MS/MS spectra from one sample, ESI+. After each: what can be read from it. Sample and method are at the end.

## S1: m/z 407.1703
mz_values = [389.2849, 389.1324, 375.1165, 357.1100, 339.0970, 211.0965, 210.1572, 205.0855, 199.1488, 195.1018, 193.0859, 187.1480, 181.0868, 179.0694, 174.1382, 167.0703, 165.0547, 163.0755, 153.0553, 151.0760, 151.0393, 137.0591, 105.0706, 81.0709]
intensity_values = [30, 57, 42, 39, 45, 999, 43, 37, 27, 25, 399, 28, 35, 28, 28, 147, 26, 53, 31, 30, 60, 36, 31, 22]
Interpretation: C21H27O8+; most likely C21H26O8 as [M+H]+. No structure assigned. Confidence 0.91. It comes off at 279 s.
Annotated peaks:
- 151.0393 = C8H7O3+
- 163.0755 = C10H11O2+
- 167.0703 = C9H11O3+
- 193.0859 = C11H13O3+
- 211.0965 = C11H15O4+

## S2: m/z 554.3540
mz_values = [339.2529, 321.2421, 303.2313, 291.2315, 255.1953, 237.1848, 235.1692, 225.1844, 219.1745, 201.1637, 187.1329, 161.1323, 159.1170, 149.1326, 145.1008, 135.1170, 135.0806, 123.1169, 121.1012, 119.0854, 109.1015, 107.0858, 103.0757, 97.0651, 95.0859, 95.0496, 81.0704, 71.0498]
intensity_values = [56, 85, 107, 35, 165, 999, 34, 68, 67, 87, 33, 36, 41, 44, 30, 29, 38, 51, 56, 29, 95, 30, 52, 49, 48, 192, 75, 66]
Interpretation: C26H52NO11+; most likely C26H48O11 as [M+NH4]+. No structure assigned. Confidence 0.96. It comes off at 310 s.
Annotated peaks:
- 71.0498 = C4H7O+
- 81.0704 = C6H9+
- 95.0496 = C6H7O+
- 95.0859 = C7H11+
- 97.0651 = C6H9O+
- 103.0757 = C5H11O2+
- 109.1015 = C8H13+
- 121.1012 = C9H13+
- 123.1169 = C9H15+
- 149.1326 = C11H17+
- 159.1170 = C12H15+
- 201.1637 = C15H21+
- 219.1745 = C15H23O+
- 225.1844 = C14H25O2+
- 237.1848 = C15H25O2+
- 255.1953 = C15H27O3+
- 303.2313 = C20H31O2+

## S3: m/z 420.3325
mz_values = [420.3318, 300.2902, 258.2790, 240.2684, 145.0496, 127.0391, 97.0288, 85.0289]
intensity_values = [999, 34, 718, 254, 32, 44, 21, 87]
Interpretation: C22H46NO6+; most likely C22H45NO6 as [M+H]+. No structure assigned. Confidence 0.75. It comes off at 303 s.
Annotated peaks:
- 85.0289 = C4H5O2+
- 127.0391 = C6H7O3+
- 145.0496 = C6H9O4+
- 240.2684 = C16H34N+
- 258.2790 = C16H36NO+
- 300.2902 = C18H38NO2+
- 420.3318 = C22H46NO6+ (precursor)
Chance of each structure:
- CCCCCCCCCCCCCCNCCOC1OC(CO)C(O)C(O)C1O as [M+H]+ (in silico): 0.13
- CCCCCCCCCCCC[N+](C)(C)CCOC1OC(CO)C(O)C(O)C1O as [M]+: 0.04
- other: 0.83

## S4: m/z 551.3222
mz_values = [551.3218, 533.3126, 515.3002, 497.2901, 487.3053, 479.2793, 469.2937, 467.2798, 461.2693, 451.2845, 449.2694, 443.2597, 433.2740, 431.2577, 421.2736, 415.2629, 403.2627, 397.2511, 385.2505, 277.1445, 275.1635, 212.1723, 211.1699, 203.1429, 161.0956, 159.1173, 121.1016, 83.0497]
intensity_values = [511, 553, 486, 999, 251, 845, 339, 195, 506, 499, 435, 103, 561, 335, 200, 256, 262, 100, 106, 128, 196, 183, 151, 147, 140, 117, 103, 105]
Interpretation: Composition C30H47O9+; not identified further. Confidence 0.99. It comes off at 319 s.
Annotated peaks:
- 83.0497 = C5H7O+
- 121.1016 = C9H13+
- 159.1173 = C12H15+
- 161.0956 = C11H13O+
- 203.1429 = C14H19O+
- 211.1699 = C13H23O2+
- 275.1635 = C17H23O3+
- 277.1445 = C16H21O4+
- 403.2627 = C28H35O2+
- 415.2629 = C29H35O2+
- 421.2736 = C28H37O3+
- 431.2577 = C29H35O3+
- 433.2740 = C29H37O3+
- 449.2694 = C29H37O4+
- 451.2845 = C29H39O4+
- 461.2693 = C30H37O4+
- 467.2798 = C29H39O5+
- 469.2937 = C29H41O5+
- 479.2793 = C30H39O5+
- 487.3053 = C29H43O6+
- 497.2901 = C30H41O6+
- 515.3002 = C30H43O7+
- 533.3126 = C30H45O8+
- 551.3218 = C30H47O9+ (precursor)

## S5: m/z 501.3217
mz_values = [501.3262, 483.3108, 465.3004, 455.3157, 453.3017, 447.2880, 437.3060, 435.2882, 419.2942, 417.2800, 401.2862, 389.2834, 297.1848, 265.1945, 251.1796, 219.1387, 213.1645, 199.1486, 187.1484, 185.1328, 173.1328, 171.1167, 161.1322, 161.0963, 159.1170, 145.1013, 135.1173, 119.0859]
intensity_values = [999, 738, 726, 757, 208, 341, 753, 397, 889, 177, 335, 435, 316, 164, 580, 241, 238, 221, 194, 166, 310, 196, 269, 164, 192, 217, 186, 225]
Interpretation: Unknown. It comes off at 285 s.

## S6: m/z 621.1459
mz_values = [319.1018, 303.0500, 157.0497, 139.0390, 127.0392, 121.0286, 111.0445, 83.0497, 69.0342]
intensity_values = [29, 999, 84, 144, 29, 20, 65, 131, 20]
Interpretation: Composition C28H29O16+; not identified further. Confidence 0.99. It comes off at 259 s.
Annotated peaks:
- 83.0497 = C5H7O+
- 111.0445 = C6H7O2+
- 139.0390 = C7H7O3+
- 157.0497 = C7H9O4+
- 303.0500 = C15H11O7+

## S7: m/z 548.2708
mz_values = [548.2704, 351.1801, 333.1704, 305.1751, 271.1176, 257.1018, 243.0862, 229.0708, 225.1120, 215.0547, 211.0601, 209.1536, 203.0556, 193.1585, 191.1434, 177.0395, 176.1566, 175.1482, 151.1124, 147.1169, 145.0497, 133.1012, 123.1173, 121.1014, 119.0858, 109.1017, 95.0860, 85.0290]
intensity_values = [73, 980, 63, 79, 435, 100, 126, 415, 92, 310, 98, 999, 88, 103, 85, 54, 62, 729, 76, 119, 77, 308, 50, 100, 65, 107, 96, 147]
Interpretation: C25H42NO12+; most likely C25H38O12 as [M+NH4]+. No structure assigned. Confidence 0.87. It comes off at 264 s.
Annotated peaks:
- 85.0290 = C4H5O2+
- 95.0860 = C7H11+
- 109.1017 = C8H13+
- 119.0858 = C9H11+
- 121.1014 = C9H13+
- 123.1173 = C9H15+
- 133.1012 = C10H13+
- 145.0497 = C6H9O4+
- 147.1169 = C11H15+
- 151.1124 = C10H15O+
- 175.1482 = C13H19+
- 177.0395 = C6H9O6+
- 191.1434 = C13H19O+
- 193.1585 = C13H21O+
- 203.0556 = C8H11O6+
- 209.1536 = C13H21O2+
- 211.0601 = C10H11O5+
- 215.0547 = C9H11O6+
- 225.1120 = C12H17O4+
- 229.0708 = C10H13O6+
- 243.0862 = C11H15O6+
- 257.1018 = C12H17O6+
- 271.1176 = C13H19O6+
- 305.1751 = C18H25O4+
- 351.1801 = C19H27O6+
- 548.2704 = C25H42NO12+ (precursor)

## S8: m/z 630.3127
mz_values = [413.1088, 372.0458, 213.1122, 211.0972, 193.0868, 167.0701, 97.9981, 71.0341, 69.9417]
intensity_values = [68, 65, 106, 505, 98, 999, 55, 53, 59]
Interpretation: C30H48NO13+; most likely C30H44O13 as [M+NH4]+. No structure assigned. Confidence 0.98. It comes off at 293 s.
Annotated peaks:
- 167.0701 = C9H11O3+
- 193.0868 = C11H13O3+
- 211.0972 = C11H15O4+
- 213.1122 = C11H17O4+
- 413.1088 = C18H21O11+

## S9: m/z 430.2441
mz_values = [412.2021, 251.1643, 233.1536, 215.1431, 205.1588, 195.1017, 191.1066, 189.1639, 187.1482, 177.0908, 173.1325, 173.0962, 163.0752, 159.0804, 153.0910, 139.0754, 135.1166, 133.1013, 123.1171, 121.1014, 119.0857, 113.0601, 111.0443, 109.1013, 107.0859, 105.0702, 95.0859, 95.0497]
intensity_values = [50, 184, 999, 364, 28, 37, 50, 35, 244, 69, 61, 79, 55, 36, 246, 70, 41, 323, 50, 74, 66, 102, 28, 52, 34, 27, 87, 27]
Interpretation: C21H36NO8+; most likely C21H32O8 as [M+NH4]+. No structure assigned. Class: Prenol lipids. Confidence 1.00. It comes off at 298 s.
Annotated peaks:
- 95.0859 = C7H11+
- 109.1013 = C8H13+
- 113.0601 = C6H9O2+
- 119.0857 = C9H11+
- 121.1014 = C9H13+
- 123.1171 = C9H15+
- 133.1013 = C10H13+
- 135.1166 = C10H15+
- 139.0754 = C8H11O2+
- 153.0910 = C9H13O2+
- 163.0752 = C10H11O2+
- 173.0962 = C12H13O+
- 173.1325 = C13H17+
- 177.0908 = C11H13O2+
- 187.1482 = C14H19+
- 191.1066 = C12H15O2+
- 215.1431 = C15H19O+
- 233.1536 = C15H21O2+
- 251.1643 = C15H23O3+

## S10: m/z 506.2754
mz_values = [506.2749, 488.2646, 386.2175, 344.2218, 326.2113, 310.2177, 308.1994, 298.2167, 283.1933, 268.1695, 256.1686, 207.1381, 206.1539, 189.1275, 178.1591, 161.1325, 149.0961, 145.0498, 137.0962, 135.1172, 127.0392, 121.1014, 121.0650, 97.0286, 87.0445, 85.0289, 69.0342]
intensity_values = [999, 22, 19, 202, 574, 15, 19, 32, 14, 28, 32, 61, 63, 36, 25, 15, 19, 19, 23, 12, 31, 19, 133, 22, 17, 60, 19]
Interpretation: Composition C27H40NO8+; not identified further. Class: Organooxygen compounds. Confidence 0.98. It comes off at 236 s.
Annotated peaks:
- 85.0289 = C4H5O2+
- 121.0650 = C8H9O+
- 127.0392 = C6H7O3+
- 178.1591 = C12H20N+
- 189.1275 = C13H17O+
- 206.1539 = C13H20NO+
- 207.1381 = C13H19O2+
- 268.1695 = C18H22NO+
- 298.2167 = C20H28NO+
- 326.2113 = C21H28NO2+
- 344.2218 = C21H30NO3+
- 506.2749 = C27H40NO8+ (precursor)

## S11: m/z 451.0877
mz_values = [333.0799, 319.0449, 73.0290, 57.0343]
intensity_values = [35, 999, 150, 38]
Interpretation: Composition C20H19O12+; not identified further. Confidence 1.00. It comes off at 269 s.
Annotated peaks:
- 73.0290 = C3H5O2+
- 319.0449 = C15H11O8+

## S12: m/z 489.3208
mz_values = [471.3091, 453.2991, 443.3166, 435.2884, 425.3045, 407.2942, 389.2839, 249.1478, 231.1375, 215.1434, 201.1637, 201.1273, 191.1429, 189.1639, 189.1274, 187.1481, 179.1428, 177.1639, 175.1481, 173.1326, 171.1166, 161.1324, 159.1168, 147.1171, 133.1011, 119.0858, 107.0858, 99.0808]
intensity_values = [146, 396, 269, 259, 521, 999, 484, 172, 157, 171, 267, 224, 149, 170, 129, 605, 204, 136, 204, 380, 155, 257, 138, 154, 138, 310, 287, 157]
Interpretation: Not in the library, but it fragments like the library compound (CC1CCC2(C(=O)O)CCC3(C)C(=CCC4C5(C)C(O)C(O)C(O)C(C)(C)C5CCC43C)C2C1(C)O) offset by -16.0313 = -CH4. 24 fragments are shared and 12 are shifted. Formula C29H44O6, [M+H]+. The scaffold is a hypothesis. It comes off at 313 s.
Annotated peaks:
- 99.0808 = C6H11O+
- 107.0858 = C8H11+
- 119.0858 = C9H11+
- 133.1011 = C10H13+
- 147.1171 = C11H15+
- 159.1168 = C12H15+
- 161.1324 = C12H17+
- 171.1166 = C13H15+
- 173.1326 = C13H17+
- 175.1481 = C13H19+
- 187.1481 = C14H19+
- 189.1274 = C13H17O+
- 189.1639 = C14H21+
- 191.1429 = C13H19O+
- 201.1273 = C14H17O+
- 201.1637 = C15H21+
- 215.1434 = C15H19O+
- 389.2839 = C28H37O+
- 407.2942 = C28H39O2+
- 425.3045 = C28H41O3+
- 435.2884 = C29H39O3+
- 453.2991 = C29H41O4+

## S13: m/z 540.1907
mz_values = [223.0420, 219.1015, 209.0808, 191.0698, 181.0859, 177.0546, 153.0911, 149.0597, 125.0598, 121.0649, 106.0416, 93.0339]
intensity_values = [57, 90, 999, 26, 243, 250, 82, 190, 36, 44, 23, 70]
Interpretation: Not annotated. It comes off at 259 s.

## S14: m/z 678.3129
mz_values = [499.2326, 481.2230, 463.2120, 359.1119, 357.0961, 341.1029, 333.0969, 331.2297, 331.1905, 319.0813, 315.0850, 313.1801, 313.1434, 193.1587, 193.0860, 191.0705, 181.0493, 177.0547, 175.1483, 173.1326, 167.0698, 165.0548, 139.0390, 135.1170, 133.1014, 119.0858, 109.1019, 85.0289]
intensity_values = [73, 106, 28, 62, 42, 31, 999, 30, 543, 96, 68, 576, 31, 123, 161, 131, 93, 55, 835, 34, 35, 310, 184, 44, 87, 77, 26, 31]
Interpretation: C34H48NO13+; most likely C34H44O13 as [M+NH4]+. No structure assigned. Confidence 0.98. It comes off at 291 s.
Annotated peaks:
- 119.0858 = C9H11+
- 133.1014 = C10H13+
- 135.1170 = C10H15+
- 139.0390 = C7H7O3+
- 165.0548 = C9H9O3+
- 175.1483 = C13H19+
- 177.0547 = C10H9O3+
- 181.0493 = C9H9O4+
- 191.0705 = C11H11O3+
- 193.0860 = C11H13O3+
- 193.1587 = C13H21O+
- 313.1801 = C20H25O3+
- 319.0813 = C16H15O7+
- 331.1905 = C20H27O4+
- 333.0969 = C17H17O7+
- 357.0961 = C19H17O7+
- 359.1119 = C19H19O7+
- 481.2230 = C28H33O7+
- 499.2326 = C28H35O8+

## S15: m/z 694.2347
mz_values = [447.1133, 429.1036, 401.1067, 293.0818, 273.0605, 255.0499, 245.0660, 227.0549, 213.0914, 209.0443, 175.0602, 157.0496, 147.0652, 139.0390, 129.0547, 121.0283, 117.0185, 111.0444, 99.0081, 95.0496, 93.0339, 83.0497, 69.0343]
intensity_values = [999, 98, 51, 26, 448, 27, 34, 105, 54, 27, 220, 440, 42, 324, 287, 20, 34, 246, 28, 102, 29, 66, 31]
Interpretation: C32H40NO16+; most likely C32H36O16 as [M+NH4]+. No structure assigned. Confidence 0.93. It comes off at 237 s.
Annotated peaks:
- 83.0497 = C5H7O+
- 95.0496 = C6H7O+
- 111.0444 = C6H7O2+
- 129.0547 = C6H9O3+
- 139.0390 = C7H7O3+
- 147.0652 = C6H11O4+
- 157.0496 = C7H9O4+
- 175.0602 = C7H11O5+
- 213.0914 = C14H13O2+
- 227.0549 = C10H11O6+
- 273.0605 = C11H13O8+
- 429.1036 = C18H21O12+
- 447.1133 = C18H23O13+

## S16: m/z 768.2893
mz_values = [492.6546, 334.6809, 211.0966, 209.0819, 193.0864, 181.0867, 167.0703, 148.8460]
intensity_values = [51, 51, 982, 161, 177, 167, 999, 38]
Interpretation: Unknown. It comes off at 295 s.

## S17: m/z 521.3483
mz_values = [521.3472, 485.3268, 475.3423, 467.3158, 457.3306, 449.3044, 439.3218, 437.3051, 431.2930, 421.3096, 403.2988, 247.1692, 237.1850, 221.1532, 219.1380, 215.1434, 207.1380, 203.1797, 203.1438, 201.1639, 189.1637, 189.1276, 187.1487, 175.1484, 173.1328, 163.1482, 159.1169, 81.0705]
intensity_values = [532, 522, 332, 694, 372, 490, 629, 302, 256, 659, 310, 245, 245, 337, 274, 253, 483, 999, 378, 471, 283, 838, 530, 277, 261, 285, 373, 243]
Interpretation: C30H49O7+; most likely C30H48O7 as [M+H]+. No structure assigned. Confidence 0.84. It comes off at 298 s.
Annotated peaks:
- 81.0705 = C6H9+
- 159.1169 = C12H15+
- 163.1482 = C12H19+
- 173.1328 = C13H17+
- 175.1484 = C13H19+
- 187.1487 = C14H19+
- 189.1276 = C13H17O+
- 189.1637 = C14H21+
- 201.1639 = C15H21+
- 203.1438 = C14H19O+
- 203.1797 = C15H23+
- 207.1380 = C13H19O2+
- 215.1434 = C15H19O+
- 219.1380 = C14H19O2+
- 221.1532 = C14H21O2+
- 237.1850 = C15H25O2+
- 247.1692 = C16H23O2+
- 403.2988 = C29H39O+
- 421.3096 = C29H41O2+
- 437.3051 = C29H41O3+
- 439.3218 = C29H43O3+
- 449.3044 = C30H41O3+
- 457.3306 = C29H45O4+
- 467.3158 = C30H43O4+
- 475.3423 = C29H47O5+
- 485.3268 = C30H45O5+
- 521.3472 = C30H49O7+ (precursor)
Chance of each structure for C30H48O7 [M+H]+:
- CC1CCC2(C(=O)O)CCC3(C)C(=CCC4C3(C)CC(O)C3(O)C(C)(CO)C(O)C(O)CC43C)C2C1C: 0.07
- Platicodigenin, CC1(C)CCC2(C(=O)O)C(O)CC3(C)C(=CCC4C5(C)CC(O)C(O)C(CO)(CO)C5CCC43C)C2C1: 0.07
- CC1CCC2(C(=O)O)CCC3(C)C(=CCC4C5(C)CC(O)C(O)(O)C(C)(CO)C5CCC43C)C2C1(C)O: 0.05
- CC1CCC2(C(=O)O)CCC3(C)C(=CCC4C5(C)CC(O)C(O)C(C)(CO)C5CC(O)C43C)C2C1(C)O: 0.04
- CC1CCC2(C(=O)O)CCC3(C)C(=CCC4C5(C)C(O)C(O)C(O)C(C)(CO)C5CCC43C)C2C1(C)O: 0.03
- other: 0.74

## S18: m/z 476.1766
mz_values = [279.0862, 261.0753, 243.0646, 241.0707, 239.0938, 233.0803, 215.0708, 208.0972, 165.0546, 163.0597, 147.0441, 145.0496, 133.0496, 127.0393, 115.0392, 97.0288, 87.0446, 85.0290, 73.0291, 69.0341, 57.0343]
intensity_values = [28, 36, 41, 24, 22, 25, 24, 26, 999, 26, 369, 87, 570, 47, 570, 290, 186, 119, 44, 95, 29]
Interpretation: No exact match. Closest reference: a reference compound, O=C(O)CCc1cc2ccoc2cc1OC1OC(COC2OCC(O)(CO)C2O)C(O)C(O)C1O ([M+NH4]+ 518.1868), shifted by -42.0106 (-C2H2O). (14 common, 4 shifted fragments) So [M+NH4]+ of C20H26O12. The scaffold is a hypothesis. It comes off at 225 s.
Annotated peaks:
- 57.0343 = C3H5O+
- 69.0341 = C4H5O+
- 73.0291 = C3H5O2+
- 85.0290 = C4H5O2+
- 87.0446 = C4H7O2+
- 97.0288 = C5H5O2+
- 115.0392 = C5H7O3+
- 127.0393 = C6H7O3+
- 133.0496 = C5H9O4+
- 145.0496 = C6H9O4+
- 147.0441 = C9H7O2+
- 165.0546 = C9H9O3+
- 241.0707 = C11H13O6+
- 243.0646 = C14H11O4+
- 261.0753 = C14H13O5+
- 279.0862 = C14H15O6+

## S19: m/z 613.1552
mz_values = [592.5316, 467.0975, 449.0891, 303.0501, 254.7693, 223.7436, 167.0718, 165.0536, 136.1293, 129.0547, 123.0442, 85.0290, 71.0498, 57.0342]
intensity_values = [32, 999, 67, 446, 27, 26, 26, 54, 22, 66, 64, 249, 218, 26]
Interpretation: C30H29O14+; most likely C30H28O14 as [M+H]+. No structure assigned. Class: Flavonoids. Confidence 0.99. It comes off at 275 s.
Annotated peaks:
- 71.0498 = C4H7O+
- 85.0290 = C4H5O2+
- 123.0442 = C7H7O2+
- 129.0547 = C6H9O3+
- 303.0501 = C15H11O7+
- 467.0975 = C24H19O10+
Chance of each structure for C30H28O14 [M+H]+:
- CC1OC(Oc2c(-c3ccc4c(c3)OC(c3ccc(O)c(O)c3)C(CO)O4)oc3cc(O)cc(O)c3c2=O)C(O)C(O)C1O (in silico): 0.11
- other: 0.89

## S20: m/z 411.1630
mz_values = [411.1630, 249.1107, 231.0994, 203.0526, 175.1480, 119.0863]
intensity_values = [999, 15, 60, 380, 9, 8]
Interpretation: C18H28NaO9+; most likely C18H28O9 as [M+Na]+. No structure assigned. Confidence 0.99. It comes off at 226 s.
Annotated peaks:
- 203.0526 = C6H12NaO6+
- 231.0994 = C12H16NaO3+
- 249.1107 = C12H18NaO4+
- 411.1630 = C18H28NaO9+ (precursor)
Chance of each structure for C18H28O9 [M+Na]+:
- beta-Glucopyranosyl-11-hydroxyjasmonic acid, CC(C=CCC1C(=O)CCC1CC(=O)O)OC1OC(CO)C(O)C(O)C1O: 0.10
- CC=CC(CC1C(=O)CCC1CC(=O)O)OC1OC(CO)C(O)C(O)C1O: 0.08
- other: 0.82

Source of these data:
Species: Synsepalum dulcificum
MS platform: Orbitrap Fusion
Sample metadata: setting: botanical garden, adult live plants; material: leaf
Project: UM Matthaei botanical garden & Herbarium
